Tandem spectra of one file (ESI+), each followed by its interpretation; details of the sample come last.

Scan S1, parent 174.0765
HIGH (>20%): 60.0561, 70.0655 [C4H8N+], 116.0708 [C5H10NO2+ (loss of C2H2O2)], 128.0709 [C6H10NO2+ (loss of CH2O2)], 128.1073 | MID (5-20%): 72.0811 [C4H10N+], 82.0653 [C5H8N+ (loss of C2H4O4)], 113.0711, 159.0765, 174.0765 [C7H12NO4+ precursor]
What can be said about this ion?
Likely formula C7H11NO4 ([M+H]+, ion C7H12NO4+). Class: Carboxylic acids and derivatives. Eluted at 0.3 min.

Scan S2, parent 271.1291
HIGH (>20%): 70.0655 [C4H8N+], 72.0811 [C4H10N+], 84.0810 [C5H10N+], 86.0966 [C5H12N+], 127.0393 [C6H7O3+], 180.1136, 235.1075 [C12H15N2O3+ (loss of 2 H2O)], 253.1182 [C12H17N2O4+ (loss of H2O)], 253.1545, 271.1287 [C12H19N2O5+ precursor]
What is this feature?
Ion formula C12H19N2O5+; adduct and structure open. Eluted at 0.4 min.

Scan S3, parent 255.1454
HIGH (>20%): 126.0554 [C6H8NO2+], 192.0661, 195.1135 [C10H15N2O2+ (loss of CH4N2O)], 210.1129, 238.0713, 238.1187 [C11H16N3O3+ (loss of NH3)] | MID (5-20%): 70.0655 [C4H8N+], 84.0810 [C5H10N+], 237.1236, 239.1222
Annotation?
Ion formula C11H19N4O3+; adduct and structure open. Eluted at 0.5 min.

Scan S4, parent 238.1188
HIGH (>20%): 70.0655 [C4H8N+], 84.0810 [C5H10N+], 89.0598, 133.0861, 146.0968 [C10H12N+ (loss of CH4N2O3)], 167.1183 [C9H15N2O+ (loss of C2HNO2)], 174.0552 [C10H8NO2+ (loss of CH8N2O)], 192.0660 [C10H10NO3+ (loss of CH6N2)], 192.1024, 195.1135 [C10H15N2O2+ (loss of HNCO)]
What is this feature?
Ion formula probably C11H16N3O3+. Eluted at 0.5 min.

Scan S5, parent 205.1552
HIGH (>20%): 100.0758 [C5H10NO+] | MID (5-20%): 142.0867 [C7H12NO2+ (loss of C2H9NO)], 160.0970 [C7H14NO3+ (loss of C2H7N)] | LOW (<5%): 81.0337 [C5H5O+], 101.0792, 162.0551
Annotation?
Ion formula C9H21N2O3+; adduct and structure open. Eluted at 0.6 min.

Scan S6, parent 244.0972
HIGH (>20%): 244.0971 [C14H14NO3+ precursor] | MID (5-20%): 108.0445 [C6H6NO+], 122.0603 [C7H8NO+], 123.0443 [C7H7O2+] | LOW (<5%): 70.0655 [C4H8N+], 84.0446 [C4H6NO+], 86.0966, 126.0553 [C6H8NO2+], 132.1022, 197.1289
What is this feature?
Likely formula C14H13NO3 ([M+H]+, ion C14H14NO3+). Eluted at 0.6 min.

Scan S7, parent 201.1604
HIGH (>20%): 86.0966 [C5H12N+], 115.9798, 128.1074 [C7H14NO+ (loss of C3H7NO)], 131.9747, 132.9701, 142.1232 [C8H16NO+ (loss of C2H5NO)], 145.1340 [C7H17N2O+ (loss of C3H4O)], 149.9853, 159.9694, 201.1605 [C10H21N2O2+ precursor]
Best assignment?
Likely formula C10H20N2O2 ([M+H]+, ion C10H21N2O2+). Eluted at 1.5 min.
Ranked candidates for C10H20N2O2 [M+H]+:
  CCC(=O)NCCCCCNC(C)=O (in silico) 0.15
  something else 0.85

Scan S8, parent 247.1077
HIGH (>20%): 156.0809 [C11H10N+ (loss of C2H5NO3)], 174.0922 [C11H12NO+ (loss of C2H3NO2)], 224.9276, 230.0812 [C13H12NO3+ (loss of NH3)] | MID (5-20%): 86.0967, 103.0579, 157.0847, 170.0604 [C11H8NO+ (loss of C2H7NO2)], 188.0715 [C11H10NO2+ (loss of C2H5NO)], 247.1083 [C13H15N2O3+ precursor]
Identity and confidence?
Likely formula C13H14N2O3 ([M+H]+, ion C13H15N2O3+). Eluted at 1.8 min.
Ranked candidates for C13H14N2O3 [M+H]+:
  O=C(O)C1Cc2c([nH]c3ccccc23)C(CO)N1 0.43
  2-amino-5-(1H-indol-3-yl)-4-oxopentanoic acid, NC(CC(=O)Cc1c[nH]c2ccccc12)C(=O)O 0.04
  something else 0.53

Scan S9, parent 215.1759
HIGH (>20%): 86.0965 [C5H12N+], 128.1073 [C7H14NO+ (loss of C4H9NO)], 145.1339 [C7H17N2O+ (loss of C4H6O)], 215.1756 [C11H23N2O2+ precursor] | MID (5-20%): 146.1372, 156.1385 [C9H18NO+ (loss of C2H5NO)], 173.1652 [C9H21N2O+ (loss of C2H2O)] | LOW (<5%): 71.0495 [C4H7O+], 129.1106, 198.1493 [C11H20NO2+ (loss of NH3)]
What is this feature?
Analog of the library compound (CCC(=O)NCCCCCNC(C)=O); mass difference +14.0157, +CH2. That gives C11H22N2O2 ([M+H]+). Suggests one more CH2 (methylated form or homolog). Eluted at 2.3 min.

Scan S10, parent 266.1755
HIGH (>20%): 266.1752 [C15H24NO3+ precursor] | MID (5-20%): 120.0811 [C8H10N+], 148.1125 [C10H14N+], 180.1024 [C10H14NO2+ (loss of C5H10O)], 204.1389 [C13H18NO+ (loss of C2H6O2)] | LOW (<5%): 60.0449 [C2H6NO+], 84.0809 [C5H10N+], 192.1023 [C11H14NO2+ (loss of C4H10O)], 207.1133, 222.1491 [C13H20NO2+ (loss of C2H4O)]
What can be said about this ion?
Ion formula C15H24NO3+; adduct and structure open. Eluted at 2.3 min.

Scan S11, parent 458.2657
HIGH (>20%): 72.0811 [C4H10N+], 206.1180 [C12H16NO2+], 222.1127 [C12H16NO3+], 458.2653 [C25H36N3O5+ precursor] | MID (5-20%): 107.0493 [C7H7O+], 165.0549 [C9H9O3+], 205.1340 [C12H17N2O+], 207.1215, 221.1286 [C12H17N2O2+], 223.1161
What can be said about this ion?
Likely formula C25H35N3O5 ([M+H]+, ion C25H36N3O5+). Eluted at 2.5 min.
Ranked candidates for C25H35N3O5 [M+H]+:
  NCCCCN(CCCNC(=O)CCc1ccc(O)cc1)C(=O)CCc1ccc(O)c(O)c1 (in silico) 0.10
  NCCCCN(CCCNC(=O)CCc1ccc(O)c(O)c1)C(=O)CCc1ccc(O)cc1 (in silico) 0.06
  something else 0.84

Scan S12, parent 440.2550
HIGH (>20%): 72.0811 [C4H10N+], 423.2275 [C25H31N2O4+ (loss of NH3)], 440.2549 [C25H34N3O4+ precursor] | MID (5-20%): 70.0655 [C4H8N+], 84.0810 [C5H10N+], 86.0965 [C5H12N+], 110.0714 [C5H8N3+], 129.1027 [C6H13N2O+], 351.1707 [C21H23N2O3+ (loss of C4H11NO)], 424.2319
What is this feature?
Ion formula probably C25H34N3O4+. Eluted at 2.5 min.

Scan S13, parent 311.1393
HIGH (>20%): 100.0758 [C5H10NO+], 107.0493 [C7H7O+], 116.0709 [C5H10NO2+], 130.0656 [C9H8N+], 188.0711 [C11H10NO2+], 294.1125 [C18H16NO3+ (loss of NH3)] | MID (5-20%): 102.0914 [C5H12NO+], 169.0978 [C8H13N2O2+], 205.0979 [C11H13N2O2+], 234.0917 [C16H12NO+ (loss of C2H7NO2)]
What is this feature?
Likely formula C18H18N2O3 ([M+H]+, ion C18H19N2O3+). Eluted at 2.6 min.
Ranked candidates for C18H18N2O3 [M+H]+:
  O=C(O)C(Cc1c[nH]c2ccccc12)NCc1ccc(O)cc1 0.19
  something else 0.81

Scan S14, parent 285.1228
HIGH (>20%): 81.0338 [C5H5O+], 130.0656 [C9H8N+], 268.0972 [C16H14NO3+ (loss of NH3)] | MID (5-20%): 131.0690, 180.0815 [C13H10N+], 200.0714 [C12H10NO2+ (loss of C4H7NO)], 208.0765 [C14H10NO+ (loss of C2H7NO2)], 223.1084, 269.1017 | LOW (<5%): 222.0919 [C15H12NO+ (loss of CH5NO2)]
What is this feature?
Level 3: C16H16N2O3 | [M+H]+ | O=C(O)C(Cc1c[nH]c2ccccc12)NCc1ccco1 or isomer. Eluted at 2.7 min.

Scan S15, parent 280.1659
HIGH (>20%): 217.0974 [C12H13N2O2+ (loss of C2H9NO)], 235.1080 [C12H15N2O3+ (loss of C2H7N)] | MID (5-20%): 120.0810 [C8H10N+], 149.0237 [C8H5O3+], 165.0548 [C9H9O3+], 176.1436 [C12H18N+], 191.0820 [C10H11N2O2+ (loss of C4H11NO)], 236.1112, 239.1756, 263.0923
What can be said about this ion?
Ion formula C14H22N3O3+; adduct and structure open. Eluted at 2.8 min.

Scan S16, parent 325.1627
HIGH (>20%): 263.1621 [C14H24NaO3+ (loss of CH2O3)], 307.1520 [C15H24NaO5+ (loss of H2O)], 325.1631 [C15H26NaO6+ precursor] | MID (5-20%): 89.0599 [C4H9O2+], 264.1648, 308.1558 | LOW (<5%): 69.0339, 84.0810, 86.0966, 193.8615
Identity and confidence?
Likely formula C15H26O6 ([M+Na]+, ion C15H26NaO6+). Eluted at 2.8 min.

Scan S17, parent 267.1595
HIGH (>20%): 107.0857 [C8H11+], 115.0757 [C6H11O2+], 119.0859 [C9H11+], 145.1016 [C11H13+], 159.1172 [C12H15+], 163.1119 [C11H15O+], 203.1436 [C14H19O+ (loss of CH2O2 + H2O)], 221.1539 [C14H21O2+ (loss of CH2O2)], 231.1383 [C15H19O2+ (loss of 2 H2O)], 250.1918
Identity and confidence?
Ion formula C15H23O4+; adduct and structure open. Eluted at 2.8 min.

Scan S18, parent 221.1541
HIGH (>20%): 69.0702 [C5H9+], 73.0651 [C4H9O+], 115.0755 [C6H11O2+], 119.0858 [C9H11+], 159.1170 [C12H15+ (loss of C2H6O2)], 161.1329 [C12H17+ (loss of C2H4O2)] | MID (5-20%): 81.0702 [C6H9+], 90.9768, 93.0700 [C7H9+], 160.1205
What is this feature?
Ion formula C14H21O2+; adduct and structure open. Eluted at 2.8 min.

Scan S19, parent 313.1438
HIGH (>20%): 123.0443 [C7H7O2+], 149.0601 [C9H9O2+], 163.0756 [C10H11O2+], 203.1073 [C13H15O2+] | MID (5-20%): 124.0478, 131.0496 [C9H7O+], 137.0602 [C8H9O2+], 150.0634, 177.0914 [C11H13O2+], 313.1439 [C19H21O4+ precursor]
Annotation?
Ion formula C19H21O4+; adduct and structure open. Eluted at 2.9 min.

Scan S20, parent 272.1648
HIGH (>20%): 90.0914 [C4H12NO+], 183.0809 [C13H11O+ (loss of C4H11NO)] | MID (5-20%): 72.0811 [C4H10N+], 165.0000, 184.0843 | LOW (<5%): 91.0948, 165.0703
Which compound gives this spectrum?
Likely formula C17H21NO2 ([M+H]+, ion C17H22NO2+). Class: Benzene and substituted derivatives. Eluted at 2.9 min.
Ranked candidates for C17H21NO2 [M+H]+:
  CN(C)CCOC(c1ccccc1)c1ccccc1O (in silico) 0.17
  something else 0.83

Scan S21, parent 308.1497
HIGH (>20%): 96.0445 [C5H6NO+], 100.0758 [C5H10NO+], 123.0443 [C7H7O2+], 164.0707 [C9H10NO2+], 191.0707 [C11H11O3+] | MID (5-20%): 86.0966 [C5H12N+], 124.0761 [C7H10NO+], 130.0867 [C6H12NO2+], 149.0601 [C9H9O2+], 182.0818 [C9H12NO3+]
Best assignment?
Ion formula C16H22NO5+; adduct and structure open. Eluted at 2.9 min.

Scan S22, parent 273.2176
HIGH (>20%): 84.0809 [C5H10N+], 129.1026 [C6H13N2O+], 130.0868 [C6H12NO2+], 147.1130 [C6H15N2O2+], 183.0809, 184.0841, 273.2176 [C14H29N2O3+ precursor] | MID (5-20%): 57.0704 [C4H9+], 91.8900, 173.1330
Which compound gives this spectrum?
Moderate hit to Lys-C8:0, CCCCCCCC(=O)NC(CCCCN)C(=O)O; C14H28N2O3 as [M+H]+. The formula is firmer than the structure. Eluted at 3.0 min.

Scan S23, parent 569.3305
HIGH (>20%): 72.0812 [C4H10N+], 84.0446 [C4H6NO+], 86.0966 [C5H12N+], 101.0711 [C4H9N2O+], 183.1134 [C9H15N2O2+], 339.1667 [C15H23N4O5+] | MID (5-20%): 70.0655 [C4H8N+], 84.0810 [C5H10N+], 118.0863 [C5H12NO2+], 211.1084 [C10H15N2O3+]
Best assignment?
Likely formula C26H44N6O8 ([M+H]+, ion C26H45N6O8+). Eluted at 3.0 min.
Ranked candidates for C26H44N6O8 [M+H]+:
  CCC(C)C(NC(=O)C(CCC(N)=O)NC(=O)C(NC(=O)C1CCC(=O)N1)C(C)C)C(=O)NC(C(=O)O)C(C)C (in silico) 0.06
  CC(C)CC(NC(=O)C(CCC(N)=O)NC(=O)C(NC(=O)C1CCC(=O)N1)C(C)C)C(=O)NC(C(=O)O)C(C)C (in silico) 0.05
  something else 0.89

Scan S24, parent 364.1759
HIGH (>20%): 123.0443 [C7H7O2+], 149.0600 [C9H9O2+], 163.0755 [C10H11O2+], 165.0549 [C9H9O3+] | MID (5-20%): 131.0495 [C9H7O+], 150.0633, 164.0789, 193.0865 [C11H13O3+], 207.1020 [C12H15O3+], 329.1386 [C19H21O5+ (loss of H2O + NH3)]
Which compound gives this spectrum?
Likely formula C19H22O6 ([M+NH4]+, ion C19H26NO6+). Class: Diarylheptanoids. Eluted at 3.0 min.
Ranked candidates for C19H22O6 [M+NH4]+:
  Hirsutanonol, O=C(CCc1ccc(O)c(O)c1)CC(O)CCc1ccc(O)c(O)c1 0.42
  1,7-bis(3,4-dihydroxyphenyl)-6-hydroxyheptan-3-one, O=C(CCc1ccc(O)c(O)c1)CCC(O)Cc1ccc(O)c(O)c1 0.28
  something else 0.30

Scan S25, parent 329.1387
HIGH (>20%): 123.0443 [C7H7O2+], 149.0600 [C9H9O2+], 163.0755 [C10H11O2+] | MID (5-20%): 121.0651 [C8H9O+], 131.0495 [C9H7O+], 145.0652 [C10H9O+], 150.0633, 164.0789 | LOW (<5%): 103.0544, 193.0866
Annotation?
Ion formula C19H21O5+; adduct and structure open. Eluted at 3.0 min.
Ranked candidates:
  1,7-bis(3,4-dihydroxyphenyl)-6-hydroxyheptan-3-one, O=C(CCc1ccc(O)c(O)c1)CCC(O)Cc1ccc(O)c(O)c1 as [M+H-H2O]+ 0.29
  Hirsutanonol, O=C(CCc1ccc(O)c(O)c1)CC(O)CCc1ccc(O)c(O)c1 as [M+H-H2O]+ 0.10
  hirsutanone, O=C(C=CCCc1ccc(O)c(O)c1)CCc1ccc(O)c(O)c1 as [M+H]+ 0.05
  something else 0.56

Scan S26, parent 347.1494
HIGH (>20%): 123.0444 [C7H7O2+], 131.0497 [C9H7O+], 149.0600 [C9H9O2+], 163.0755 [C10H11O2+], 295.0972 [C18H15O4+ (loss of CH8O2)] | MID (5-20%): 133.0652 [C9H9O+], 163.0394 [C9H7O3+], 164.0428, 165.0551 [C9H9O3+], 193.0504 [C10H9O4+]
Annotation?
Likely formula C19H22O6 ([M+H]+, ion C19H23O6+). Class: Diarylheptanoids. Eluted at 3.1 min.
Ranked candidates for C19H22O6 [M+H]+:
  Hirsutanonol, O=C(CCc1ccc(O)c(O)c1)CC(O)CCc1ccc(O)c(O)c1 0.22
  1,7-bis(3,4-dihydroxyphenyl)-6-hydroxyheptan-3-one, O=C(CCc1ccc(O)c(O)c1)CCC(O)Cc1ccc(O)c(O)c1 0.21
  something else 0.57

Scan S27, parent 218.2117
HIGH (>20%): 218.2117 [C12H28NO2+ precursor] | MID (5-20%): 88.0757, 106.0863, 200.2010 [C12H26NO+ (loss of H2O)], 201.1027 | LOW (<5%): 57.0704 [C4H9+], 70.0655, 102.0914, 138.0554, 172.9523
Which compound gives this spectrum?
Ion formula C12H28NO2+; adduct and structure open. Eluted at 3.1 min.

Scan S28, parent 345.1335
HIGH (>20%): 149.0601 [C9H9O2+], 163.0391 [C9H7O3+] | MID (5-20%): 70.0655, 123.0444 [C7H7O2+], 131.0495 [C9H7O+], 145.0289 [C9H5O2+], 161.0600 [C10H9O2+], 164.0425, 179.0706 [C10H11O3+], 327.0976
What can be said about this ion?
Likely formula C19H20O6 ([M+H]+, ion C19H21O6+). Eluted at 3.1 min.
Ranked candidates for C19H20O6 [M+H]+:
  1,7-bis(3,4-dihydroxyphenyl)-5-hydroxyhept-1-en-3-one, O=C(C=Cc1ccc(O)c(O)c1)CC(O)CCc1ccc(O)c(O)c1 (in silico) 0.18
  something else 0.82

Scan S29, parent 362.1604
HIGH (>20%): 123.0444 [C7H7O2+], 163.0756 [C10H11O2+], 165.0550 [C9H9O3+] | MID (5-20%): 124.0478, 137.0600 [C8H9O2+], 327.1229 [C19H19O5+ (loss of H2O + NH3)] | LOW (<5%): 149.0601 [C9H9O2+], 164.0790, 291.1949, 328.1258
Identity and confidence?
Likely formula C19H20O6 ([M+NH4]+, ion C19H24NO6+). Eluted at 3.2 min.
Ranked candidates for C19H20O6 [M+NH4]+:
  1,7-bis(3,4-dihydroxyphenyl)heptane-3,5-dione, O=C(CCc1ccc(O)c(O)c1)CC(=O)CCc1ccc(O)c(O)c1 0.20
  1,7-bis(3,4-dihydroxyphenyl)-6-hydroxyhept-4-en-3-one, O=C(C=CC(O)Cc1ccc(O)c(O)c1)CCc1ccc(O)c(O)c1 0.09
  something else 0.71

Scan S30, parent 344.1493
HIGH (>20%): 123.0443 [C7H7O2+], 202.0845, 222.1127 [C12H16NO3+], 344.1495 [C19H22NO5+ precursor] | MID (5-20%): 58.0656 [C3H8N+], 164.0707 [C9H10NO2+], 165.0549 [C9H9O3+], 180.1023 [C10H14NO2+], 203.0876, 325.1529
What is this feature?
Ion formula C19H22NO5+; adduct and structure open. Eluted at 3.2 min.

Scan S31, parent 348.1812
HIGH (>20%): 107.0494 [C7H7O+], 123.0444 [C7H7O2+], 133.0652 [C9H9O+], 149.0600 [C9H9O2+], 163.0755 [C10H11O2+], 224.0921 [C11H14NO4+] | MID (5-20%): 131.0495 [C9H7O+], 165.0549 [C9H9O3+], 180.1023 [C10H14NO2+], 193.0865 [C11H13O3+]
Identity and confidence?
Ion formula C19H26NO5+; adduct and structure open. Class: Diarylheptanoids. Eluted at 3.3 min.

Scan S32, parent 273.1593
HIGH (>20%): 84.0810 [C5H10N+], 144.0810 [C10H10N+], 210.1283 [C15H16N+ (loss of CH5NO2)], 273.1600 [C16H21N2O2+ precursor] | MID (5-20%): 130.0504, 130.0866 [C6H12NO2+], 134.0969 [C9H12N+], 211.1321, 228.1390 [C15H18NO+ (loss of CH3NO)], 255.1496 [C16H19N2O+ (loss of H2O)]
Which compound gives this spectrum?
Likely formula C16H20N2O2 ([M+H]+, ion C16H21N2O2+). Class: Carboxylic acids and derivatives. Eluted at 3.3 min.

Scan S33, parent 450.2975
HIGH (>20%): 110.0715 [C5H8N3+], 156.0770 [C6H10N3O2+], 404.2910 [C23H38N3O3+ (loss of CH2O2)], 450.2968 [C24H40N3O5+ precursor] | MID (5-20%): 83.0606 [C4H7N2+], 95.0605 [C5H7N2+], 112.0871 [C5H10N3+], 405.2953, 431.3354 | LOW (<5%): 432.3378
Which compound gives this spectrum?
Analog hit: FA 18:2 amide of histidine | [M+H]+ | delta +31.9898 | +O2. Likely C24H39N3O5, observed as [M+H]+. The scaffold is a hypothesis. Eluted at 3.4 min.

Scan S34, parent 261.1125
HIGH (>20%): 149.0601 [C9H9O2+] | MID (5-20%): 105.0701 [C8H9+], 121.0652 [C8H9O+], 131.0495 [C9H7O+], 132.0574 [C9H8O+•], 150.0634, 243.1022 [C15H15O3+ (loss of H2O)], 261.1125 [C15H17O4+ precursor] | LOW (<5%): 113.0599, 145.0653
Identity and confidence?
Ion formula C15H17O4+; adduct and structure open. Class: Prenol lipids. Eluted at 3.5 min.

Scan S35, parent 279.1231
HIGH (>20%): 149.0601 [C9H9O2+], 279.1230 [C15H19O5+ precursor] | MID (5-20%): 105.0702 [C8H9+], 113.0599 [C6H9O2+], 131.0497 [C9H7O+], 149.0236 [C8H5O3+], 150.0634, 261.1125 [C15H17O4+ (loss of H2O)] | LOW (<5%): 233.1173, 262.1161
Identity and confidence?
Ion formula C15H19O5+; adduct and structure open. Eluted at 3.5 min.

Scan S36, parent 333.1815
HIGH (>20%): 257.1651 [C16H21N2O+ (loss of C2H4O3)], 301.1550 [C17H21N2O3+ (loss of CH4O)], 333.1812 [C18H25N2O4+ precursor] | MID (5-20%): 120.0811 [C8H10N+], 162.0915 [C10H12NO+], 201.0553 [C12H9O3+], 245.1287 [C14H17N2O2+ (loss of C4H8O2)], 258.1686, 260.1523, 302.1617
What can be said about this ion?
Likely formula C18H24N2O4 ([M+H]+, ion C18H25N2O4+). Eluted at 3.5 min.

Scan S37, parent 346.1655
HIGH (>20%): 107.0493 [C7H7O+], 123.0443 [C7H7O2+], 149.0601 [C9H9O2+] | MID (5-20%): 108.0526, 150.0635, 163.0758 [C10H11O2+], 180.1022 [C10H14NO2+], 198.0225, 227.1068 [C15H15O2+], 311.1280 [C19H19O4+ (loss of H2O + NH3)]
Annotation?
Likely formula C19H20O5 ([M+NH4]+, ion C19H24NO5+). Class: Diarylheptanoids. Eluted at 3.5 min.

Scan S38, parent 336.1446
HIGH (>20%): 138.0918 [C8H12NO+], 164.0708 [C9H10NO2+], 208.0973 [C11H14NO3+] | MID (5-20%): 129.0550 [C6H9O3+], 136.0760 [C8H10NO+], 165.0744, 209.1006, 276.1237 [C15H18NO4+ (loss of C2H4O2)] | LOW (<5%): 139.0395 [C7H7O3+], 139.0952
Identity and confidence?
Ion formula C17H22NO6+; adduct and structure open. Eluted at 3.6 min.

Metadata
Organism: Homo sapiens
Mass spectrometer: Q Exactive
Preparation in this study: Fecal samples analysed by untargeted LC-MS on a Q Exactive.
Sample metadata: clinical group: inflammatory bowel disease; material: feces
Data set: IBD Stool Samples Metabolomics
Tags: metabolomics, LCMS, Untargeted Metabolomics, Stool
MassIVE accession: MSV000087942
